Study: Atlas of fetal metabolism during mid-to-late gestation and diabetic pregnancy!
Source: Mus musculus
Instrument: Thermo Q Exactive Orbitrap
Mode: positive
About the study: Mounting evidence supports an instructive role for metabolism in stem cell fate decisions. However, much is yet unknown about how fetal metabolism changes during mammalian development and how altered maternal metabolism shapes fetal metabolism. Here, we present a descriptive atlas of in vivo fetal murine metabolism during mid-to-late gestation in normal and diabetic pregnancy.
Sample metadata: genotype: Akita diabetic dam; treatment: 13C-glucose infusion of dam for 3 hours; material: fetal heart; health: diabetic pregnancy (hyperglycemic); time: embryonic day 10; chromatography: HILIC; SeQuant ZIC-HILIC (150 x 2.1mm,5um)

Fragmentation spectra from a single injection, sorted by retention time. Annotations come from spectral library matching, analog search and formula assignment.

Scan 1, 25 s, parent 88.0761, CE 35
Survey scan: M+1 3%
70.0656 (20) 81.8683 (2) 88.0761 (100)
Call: The ion is C4H10NO+. Possibly formed in the source. (p = 0.96).
Annotated peaks: 70.0656 C4H8N+; 88.0761 precursor

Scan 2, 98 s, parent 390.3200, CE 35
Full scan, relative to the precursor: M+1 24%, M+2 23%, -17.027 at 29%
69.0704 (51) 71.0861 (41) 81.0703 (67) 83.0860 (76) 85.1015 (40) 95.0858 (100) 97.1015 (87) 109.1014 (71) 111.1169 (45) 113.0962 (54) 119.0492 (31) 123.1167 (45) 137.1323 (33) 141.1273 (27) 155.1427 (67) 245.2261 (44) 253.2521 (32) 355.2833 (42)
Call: The ion is C21H44NO5+. (p = 0.99).
Annotated peaks: 69.0704 C5H9+; 71.0861 C5H11+; 81.0703 C6H9+; 83.0860 C6H11+; 85.1015 C6H13+; 95.0858 C7H11+; 97.1015 C7H13+; 109.1014 C8H13+; 111.1169 C8H15+; 113.0962 C7H13O+; 119.0492 C8H7O+; 123.1167 C9H15+; 137.1323 C10H17+; 141.1273 C9H17O+; 155.1427 C10H19O+; 245.2261 C18H29+; 253.2521 C17H33O+; 355.2833 C21H39O4+

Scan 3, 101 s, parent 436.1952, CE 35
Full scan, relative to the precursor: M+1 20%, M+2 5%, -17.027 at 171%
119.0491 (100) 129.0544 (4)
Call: C22H30NO8+; most likely C22H26O8 as [M+NH4]+. No structure assigned. Likely class: Benzene and substituted derivatives. (p = 0.99).
Annotated peaks: 119.0491 C8H7O+; 129.0544 C6H9O3+

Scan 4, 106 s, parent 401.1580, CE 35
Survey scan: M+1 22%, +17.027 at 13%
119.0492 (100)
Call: C22H25O7+; most likely C22H24O7 as [M+H]+. No structure assigned. Likely class: Benzene and substituted derivatives. (p = 0.95).
Annotated peaks: 119.0492 C8H7O+

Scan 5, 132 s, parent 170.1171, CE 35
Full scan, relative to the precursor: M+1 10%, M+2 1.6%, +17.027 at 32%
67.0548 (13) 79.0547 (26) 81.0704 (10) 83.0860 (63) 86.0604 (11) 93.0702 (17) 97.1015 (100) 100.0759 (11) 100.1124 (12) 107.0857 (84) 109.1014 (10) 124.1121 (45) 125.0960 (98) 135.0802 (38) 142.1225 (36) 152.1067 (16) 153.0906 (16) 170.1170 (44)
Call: The ion is C9H16NO2+. (p = 1.00).
Annotated peaks: 67.0548 C5H7+; 79.0547 C6H7+; 81.0704 C6H9+; 83.0860 C6H11+; 86.0604 C4H8NO+; 93.0702 C7H9+; 97.1015 C7H13+; 100.0759 C5H10NO+; 100.1124 C6H14N+; 107.0857 C8H11+; 109.1014 C8H13+; 124.1121 C8H14N+; 125.0960 C8H13O+; 135.0802 C9H11O+; 142.1225 C8H16NO+; 152.1067 C9H14NO+; 153.0906 C9H13O2+; 170.1170 precursor
Ranked candidates for C9H17NO3 [M+H-H2O]+: 0.10 9-amino-9-oxononanoic acid, NC(=O)CCCCCCCC(=O)O; 0.90 not listed

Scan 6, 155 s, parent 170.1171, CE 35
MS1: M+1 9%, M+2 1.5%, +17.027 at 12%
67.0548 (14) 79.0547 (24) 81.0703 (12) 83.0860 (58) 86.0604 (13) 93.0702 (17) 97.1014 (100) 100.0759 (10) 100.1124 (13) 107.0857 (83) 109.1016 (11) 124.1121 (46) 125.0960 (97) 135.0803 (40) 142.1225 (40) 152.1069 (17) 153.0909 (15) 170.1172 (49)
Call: The ion is C9H16NO2+. (p = 1.00).
Annotated peaks: 67.0548 C5H7+; 79.0547 C6H7+; 81.0703 C6H9+; 83.0860 C6H11+; 86.0604 C4H8NO+; 93.0702 C7H9+; 97.1014 C7H13+; 100.0759 C5H10NO+; 100.1124 C6H14N+; 107.0857 C8H11+; 109.1016 C8H13+; 124.1121 C8H14N+; 125.0960 C8H13O+; 135.0803 C9H11O+; 142.1225 C8H16NO+; 152.1069 C9H14NO+; 153.0909 C9H13O2+; 170.1172 precursor
Ranked candidates for C9H17NO3 [M+H-H2O]+: 0.10 9-amino-9-oxononanoic acid, NC(=O)CCCCCCCC(=O)O; 0.90 not listed

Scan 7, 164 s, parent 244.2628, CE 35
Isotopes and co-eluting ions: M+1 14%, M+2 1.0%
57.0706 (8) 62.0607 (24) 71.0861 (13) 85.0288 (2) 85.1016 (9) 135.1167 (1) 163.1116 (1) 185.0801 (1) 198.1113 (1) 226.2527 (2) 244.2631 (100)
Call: C15H34NO+; most likely C15H33NO as [M+H]+. No structure assigned. (p = 0.97).
Annotated peaks: 57.0706 C4H9+; 62.0607 C2H8NO+; 71.0861 C5H11+; 85.1016 C6H13+; 226.2527 C15H32N+; 244.2631 precursor
Ranked candidates for C15H33NO [M+H]+: 0.15 2-(tridecan-2-ylamino)ethanol, CCCCCCCCCCCC(C)NCCO; 0.85 not listed

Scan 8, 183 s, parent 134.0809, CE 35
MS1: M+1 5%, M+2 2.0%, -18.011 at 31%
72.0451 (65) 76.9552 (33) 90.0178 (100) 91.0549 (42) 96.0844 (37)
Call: The ion is C5H12NO3+. (p = 0.95).
Annotated peaks: 72.0451 C3H6NO+; 90.0178 C2H4NO3+

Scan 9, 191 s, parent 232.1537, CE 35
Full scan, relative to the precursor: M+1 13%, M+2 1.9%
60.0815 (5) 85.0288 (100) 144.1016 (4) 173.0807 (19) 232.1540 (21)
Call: Lipid: CAR 4:0 (C11H21NO4, [M+H]+).
Annotated peaks: 60.0815 C3H10N+; 85.0288 C4H5O2+; 144.1016 C7H14NO2+; 173.0807 C8H13O4+; 232.1540 precursor

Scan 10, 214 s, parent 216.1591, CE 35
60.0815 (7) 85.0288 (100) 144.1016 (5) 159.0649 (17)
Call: The ion is C11H22NO3+. (p = 0.95).
Annotated peaks: 60.0815 C3H10N+; 85.0288 C4H5O2+; 144.1016 C7H14NO2+

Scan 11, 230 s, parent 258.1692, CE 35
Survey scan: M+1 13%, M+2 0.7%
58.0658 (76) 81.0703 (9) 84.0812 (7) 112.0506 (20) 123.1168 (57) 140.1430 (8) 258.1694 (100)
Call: Best ion formula, uncertain: C13H24NO4+. (p = 0.50).
Annotated peaks: 58.0658 C3H8N+; 81.0703 C6H9+; 84.0812 C5H10N+; 123.1168 C9H15+; 140.1430 C9H18N+; 258.1694 precursor

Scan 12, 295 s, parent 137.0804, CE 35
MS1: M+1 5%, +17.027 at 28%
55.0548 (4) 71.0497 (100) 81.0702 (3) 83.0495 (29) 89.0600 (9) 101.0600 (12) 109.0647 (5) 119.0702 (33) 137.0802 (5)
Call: The ion is C5H13O4+. Likely class: Organooxygen compounds. Possibly formed in the source. (p = 1.00).
Annotated peaks: 71.0497 C4H7O+; 83.0495 C5H7O+; 89.0600 C4H9O2+; 101.0600 C5H9O2+; 119.0702 C5H11O3+; 137.0802 precursor

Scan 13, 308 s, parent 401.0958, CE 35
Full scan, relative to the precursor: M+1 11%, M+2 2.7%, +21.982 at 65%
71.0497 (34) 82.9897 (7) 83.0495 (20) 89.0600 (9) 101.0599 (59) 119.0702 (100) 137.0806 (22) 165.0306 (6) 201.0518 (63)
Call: The ion is C10H27O12P2+. (p = 0.91).
Annotated peaks: 71.0497 C4H7O+; 82.9897 H4O3P+; 83.0495 C5H7O+; 89.0600 C4H9O2+; 101.0599 C5H9O2+; 119.0702 C5H11O3+; 137.0806 C5H13O4+; 165.0306 C5H10O4P+; 201.0518 C5H14O6P+

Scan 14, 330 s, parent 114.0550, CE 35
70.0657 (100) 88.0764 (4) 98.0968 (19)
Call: The ion is C5H8NO2+. (p = 0.99).
Annotated peaks: 70.0657 C4H8N+
Ranked candidates for C5H7NO2 [M+H]+: 0.10 3,4-Dihydro-2H-pyrrole-5-carboxylic acid, O=C(O)C1=NCCC1; 0.90 not listed

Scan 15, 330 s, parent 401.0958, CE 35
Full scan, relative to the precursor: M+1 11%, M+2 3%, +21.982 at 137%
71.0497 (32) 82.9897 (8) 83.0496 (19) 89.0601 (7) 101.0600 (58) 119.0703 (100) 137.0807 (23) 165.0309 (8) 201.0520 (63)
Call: The ion is C10H27O12P2+. (p = 0.91).
Annotated peaks: 71.0497 C4H7O+; 82.9897 H4O3P+; 83.0496 C5H7O+; 89.0601 C4H9O2+; 101.0600 C5H9O2+; 119.0703 C5H11O3+; 137.0807 C5H13O4+; 165.0309 C5H10O4P+; 201.0520 C5H14O6P+

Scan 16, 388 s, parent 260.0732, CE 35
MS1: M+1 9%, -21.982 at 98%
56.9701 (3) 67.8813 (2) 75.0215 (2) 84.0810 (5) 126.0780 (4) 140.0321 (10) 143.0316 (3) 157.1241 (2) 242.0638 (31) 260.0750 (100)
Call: C8H15NNaO7+; most likely C8H15NO7 as [M+Na]+. No structure assigned. (p = 0.98).
Annotated peaks: 84.0810 C5H10N+; 140.0321 C4H7NNaO3+; 143.0316 C4H8NaO4+; 242.0638 C8H13NNaO6+; 260.0750 precursor
Ranked candidates for C8H15NO7 [M+Na]+: 0.06 N-glycolyl-mannosamine, O=CC(NC(=O)CO)C(O)C(O)C(O)CO; 0.05 O=C(CO)NC1C(O)OC(CO)C(O)C1O; 0.05 O=CC(NCC(=O)O)C(O)C(O)C(O)CO; 0.04 N-acetyl-glucosaminic acid, CC(=O)NC(C(=O)O)C(O)C(O)C(O)CO; 0.80 not listed

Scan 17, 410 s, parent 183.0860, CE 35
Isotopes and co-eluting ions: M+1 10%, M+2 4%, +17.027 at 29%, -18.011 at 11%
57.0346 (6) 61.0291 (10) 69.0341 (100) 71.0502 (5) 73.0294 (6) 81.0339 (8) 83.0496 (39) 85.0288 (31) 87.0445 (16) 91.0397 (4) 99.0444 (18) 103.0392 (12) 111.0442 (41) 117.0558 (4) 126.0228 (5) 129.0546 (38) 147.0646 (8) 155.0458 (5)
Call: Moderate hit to Mannitol, OCC(O)C(O)C(O)C(O)CO; C6H14O6 as [M+H]+. The formula is firmer than the structure. No standard was run, so an isomer is possible. (Organooxygen compounds).
Annotated peaks: 61.0291 C2H5O2+; 69.0341 C4H5O+; 73.0294 C3H5O2+; 81.0339 C5H5O+; 83.0496 C5H7O+; 85.0288 C4H5O2+; 87.0445 C4H7O2+; 91.0397 C3H7O3+; 99.0444 C5H7O2+; 103.0392 C4H7O3+; 111.0442 C6H7O2+; 129.0546 C6H9O3+; 147.0646 C6H11O4+

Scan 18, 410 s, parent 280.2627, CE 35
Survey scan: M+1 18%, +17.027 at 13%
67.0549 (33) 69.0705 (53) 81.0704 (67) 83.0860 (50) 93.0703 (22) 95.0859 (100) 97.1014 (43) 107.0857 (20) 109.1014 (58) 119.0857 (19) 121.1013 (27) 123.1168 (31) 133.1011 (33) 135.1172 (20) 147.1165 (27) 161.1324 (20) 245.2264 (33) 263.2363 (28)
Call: The ion is C18H34NO+. Likely class: Fatty Acyls. (p = 1.00).
Annotated peaks: 67.0549 C5H7+; 69.0705 C5H9+; 81.0704 C6H9+; 83.0860 C6H11+; 93.0703 C7H9+; 95.0859 C7H11+; 97.1014 C7H13+; 107.0857 C8H11+; 109.1014 C8H13+; 119.0857 C9H11+; 121.1013 C9H13+; 123.1168 C9H15+; 133.1011 C10H13+; 135.1172 C10H15+; 147.1165 C11H15+; 245.2264 C18H29+; 263.2363 C18H31O+

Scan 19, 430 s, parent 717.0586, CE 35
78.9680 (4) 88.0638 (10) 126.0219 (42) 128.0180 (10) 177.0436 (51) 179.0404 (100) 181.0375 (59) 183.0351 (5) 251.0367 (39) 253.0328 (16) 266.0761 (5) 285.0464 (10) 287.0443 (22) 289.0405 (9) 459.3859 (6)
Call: Unassigned.

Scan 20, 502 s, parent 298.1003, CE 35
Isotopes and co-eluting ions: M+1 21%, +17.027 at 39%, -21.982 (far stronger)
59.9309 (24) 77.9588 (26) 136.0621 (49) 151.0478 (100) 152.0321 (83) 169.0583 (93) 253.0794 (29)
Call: [M+Na]+ of C10H17N3O6: gamma-Glutamylglutamine, NC(=O)CCC(NC(=O)CCC(N)C(=O)O)C(=O)O, or an isomer much like it. Likely class: Carboxylic acids and derivatives. (p = 0.90).
Annotated peaks: 151.0478 C5H8N2NaO2+; 152.0321 C5H7NNaO3+; 169.0583 C5H10N2NaO3+; 253.0794 C9H14N2NaO5+
Ranked candidates for C10H17N3O6 [M+Na]+: 0.47 gamma-Glutamylglutamine, NC(=O)CCC(NC(=O)CCC(N)C(=O)O)C(=O)O; 0.08 GEQ dipeptide, NC(CCC(=O)NC(=O)CCC(N)C(=O)O)C(=O)O; 0.45 not listed

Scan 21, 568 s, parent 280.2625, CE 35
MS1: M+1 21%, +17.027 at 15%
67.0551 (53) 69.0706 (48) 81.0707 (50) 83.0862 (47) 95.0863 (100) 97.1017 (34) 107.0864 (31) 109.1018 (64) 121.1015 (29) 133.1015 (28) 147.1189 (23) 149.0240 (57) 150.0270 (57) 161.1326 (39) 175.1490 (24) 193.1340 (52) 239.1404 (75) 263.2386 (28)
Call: The ion is C18H34NO+. (p = 0.95).
Annotated peaks: 67.0551 C5H7+; 69.0706 C5H9+; 81.0707 C6H9+; 83.0862 C6H11+; 95.0863 C7H11+; 97.1017 C7H13+; 107.0864 C8H11+; 109.1018 C8H13+; 121.1015 C9H13+; 133.1015 C10H13+; 263.2386 C18H31O+

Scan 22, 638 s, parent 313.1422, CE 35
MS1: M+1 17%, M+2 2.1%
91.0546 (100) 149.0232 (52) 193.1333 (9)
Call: Unassigned.

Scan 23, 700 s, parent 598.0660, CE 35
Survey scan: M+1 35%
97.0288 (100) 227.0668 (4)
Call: C15H26N3O18P2+; most likely C15H22N2O18P2 as [M+NH4]+. No structure assigned. Likely class: Pyrimidine nucleotides. (p = 0.97).
Annotated peaks: 97.0288 C5H5O2+
Ranked candidates for C15H22N2O18P2 [M+NH4]+: 0.30 Uridine 5'-diphosphoglucuronic acid, O=C(O)C1OC(OP(=O)(O)OP(=O)(O)OCC2OC(n3ccc(=O)[nH]c3=O)C(O)C2O)C(O)C(O)C1O; 0.07 O=CC(O)C(O)C(O)C(O)C(=O)OP(=O)(OCC1OC(n2ccc(=O)[nH]c2=O)C(O)C1O)OP(=O)(O)O; 0.06 O=C(O)C1OC(OC2C(COP(=O)(O)OP(=O)(O)O)OC(n3ccc(=O)[nH]c3=O)C2O)C(O)C(O)C1O; 0.05 O=C(O)C1OC(O)C(OP(=O)(O)OP(=O)(O)OCC2OC(n3ccc(=O)[nH]c3=O)C(O)C2O)C(O)C1O; 0.52 not listed

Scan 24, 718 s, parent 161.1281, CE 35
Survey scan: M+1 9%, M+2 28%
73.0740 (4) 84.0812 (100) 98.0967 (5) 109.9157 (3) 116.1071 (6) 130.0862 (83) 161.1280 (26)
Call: The ion is C7H17N2O2+. Likely class: Carboxylic acids and derivatives. (p = 1.00).
Annotated peaks: 84.0812 C5H10N+; 98.0967 C6H12N+; 116.1071 C6H14NO+; 130.0862 C6H12NO2+; 161.1280 precursor

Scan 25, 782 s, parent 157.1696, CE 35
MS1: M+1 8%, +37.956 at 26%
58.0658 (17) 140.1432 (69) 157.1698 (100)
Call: The ion is C9H21N2+. (p = 0.98).
Annotated peaks: 58.0658 C3H8N+; 140.1432 C9H18N+; 157.1698 precursor

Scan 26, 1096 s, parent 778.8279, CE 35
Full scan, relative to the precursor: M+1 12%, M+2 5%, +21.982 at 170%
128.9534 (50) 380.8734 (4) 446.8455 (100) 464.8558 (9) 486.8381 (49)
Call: No confident match or formula.

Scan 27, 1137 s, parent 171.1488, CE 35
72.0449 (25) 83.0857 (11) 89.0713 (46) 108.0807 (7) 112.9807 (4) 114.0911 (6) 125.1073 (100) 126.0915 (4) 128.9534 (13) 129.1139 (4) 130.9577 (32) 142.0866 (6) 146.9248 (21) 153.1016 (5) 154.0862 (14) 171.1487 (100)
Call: C9H19N2O+; most likely C9H18N2O as [M+H]+. No structure assigned. (p = 0.93).
Annotated peaks: 72.0449 C3H6NO+; 83.0857 C6H11+; 89.0713 C3H9N2O+; 108.0807 C7H10N+; 114.0911 C6H12NO+; 125.1073 C7H13N2+; 171.1487 precursor
Ranked candidates for C9H18N2O [M+H]+: 0.21 3-Cyclohexyl-1,1-dimethylurea, CN(C)C(=O)NC1CCCCC1; 0.79 not listed
